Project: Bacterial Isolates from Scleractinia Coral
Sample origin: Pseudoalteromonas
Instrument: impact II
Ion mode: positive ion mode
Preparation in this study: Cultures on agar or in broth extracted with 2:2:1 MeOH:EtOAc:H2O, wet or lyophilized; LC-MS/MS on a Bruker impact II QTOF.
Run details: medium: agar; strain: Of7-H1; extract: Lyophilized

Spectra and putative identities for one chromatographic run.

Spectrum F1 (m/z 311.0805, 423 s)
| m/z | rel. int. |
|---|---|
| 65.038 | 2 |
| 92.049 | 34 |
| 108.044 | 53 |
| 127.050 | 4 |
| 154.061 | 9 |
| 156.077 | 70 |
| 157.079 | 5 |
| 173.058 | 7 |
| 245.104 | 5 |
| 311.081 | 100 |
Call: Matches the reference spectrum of Sulfadimethoxine. Formula C12H14N4O4S, ion [M+H]+, structure COc1cc(NS(=O)(=O)c2ccc(N)cc2)nc(OC)n1. (Benzenoids > Benzene and substituted derivatives).
Assigned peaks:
  65.038 C5H5+
  92.049 C6H6N+ from *c1ccc(N)cc1
  108.044 C6H6NO+
  127.050 C5H7N2O2+
  154.061 C6H8N3O2+ from *Nc1cc(OC)nc(OC)n1
  156.077 C6H10N3O2+ from *Nc1cc(OC)nc(OC)n1
  245.104 C12H13N4O2+ (H2O2S lost)
  311.081 C12H15N4O4S+ (precursor)

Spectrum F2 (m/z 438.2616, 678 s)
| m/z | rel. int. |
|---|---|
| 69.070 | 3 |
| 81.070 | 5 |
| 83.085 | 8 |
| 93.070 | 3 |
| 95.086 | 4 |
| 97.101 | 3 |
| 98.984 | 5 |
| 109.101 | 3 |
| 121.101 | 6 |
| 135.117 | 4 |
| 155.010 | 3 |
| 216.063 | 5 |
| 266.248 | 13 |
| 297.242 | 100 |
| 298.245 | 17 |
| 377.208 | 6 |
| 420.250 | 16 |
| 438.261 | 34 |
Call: Lipid: LPE 15:1 (C20H40NO7P, [M+H]+).
Assigned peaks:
  81.070 C6H9+
  83.085 C6H11+
  95.086 C7H11+
  98.984 H4O4P+
  121.101 C9H13+
  135.117 C10H15+
  216.063 C5H15NO6P+
  266.248 C17H32NO+
  297.242 C18H33O3+
  377.208 C18H34O6P+ (C2H7NO lost)
  420.250 C20H39NO6P+ (H2O lost)
  438.261 C20H41NO7P+ (precursor)

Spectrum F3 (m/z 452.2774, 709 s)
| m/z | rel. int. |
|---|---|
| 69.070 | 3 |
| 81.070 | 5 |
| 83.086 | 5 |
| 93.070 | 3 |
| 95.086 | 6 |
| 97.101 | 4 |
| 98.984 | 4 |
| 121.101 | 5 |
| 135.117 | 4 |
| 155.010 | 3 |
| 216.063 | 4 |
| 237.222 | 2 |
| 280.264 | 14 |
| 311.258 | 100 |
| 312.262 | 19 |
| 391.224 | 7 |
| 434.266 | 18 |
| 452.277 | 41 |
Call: Fragments are those of a lysophosphatidylethanolamine. Mass fits LPE 16:1, C21H42NO7P, as [M+H]+. The chain is known only by its carbons and double bonds.
Assigned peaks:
  81.070 C6H9+
  83.086 C6H11+
  95.086 C7H11+
  97.101 C7H13+
  98.984 H4O4P+
  121.101 C9H13+
  216.063 C5H15NO6P+
  280.264 C18H34NO+
  311.258 C19H35O3+
  391.224 C19H36O6P+ (C2H7NO lost)
  434.266 C21H41NO6P+ (H2O lost)
  452.277 C21H43NO7P+ (precursor)

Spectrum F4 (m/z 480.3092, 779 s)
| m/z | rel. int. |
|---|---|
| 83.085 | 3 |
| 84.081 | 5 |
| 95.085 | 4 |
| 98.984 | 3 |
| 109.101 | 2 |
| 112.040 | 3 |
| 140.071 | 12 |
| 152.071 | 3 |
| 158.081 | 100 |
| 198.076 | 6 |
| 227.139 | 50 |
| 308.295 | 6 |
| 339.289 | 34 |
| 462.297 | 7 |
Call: Fragments are those of a lysophosphatidylethanolamine. Mass fits LPE 18:1, C23H46NO7P, as [M+H]+. Double-bond position and branching are not determined.
Assigned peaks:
  84.081 C5H10N+
  95.085 C7H11+
  140.071 C7H10NO2+
  158.081 C7H12NO3+
  198.076 C9H12NO4+
  308.295 C20H38NO+
  339.289 C21H39O3+
  462.297 C23H45NO6P+ (H2O lost)
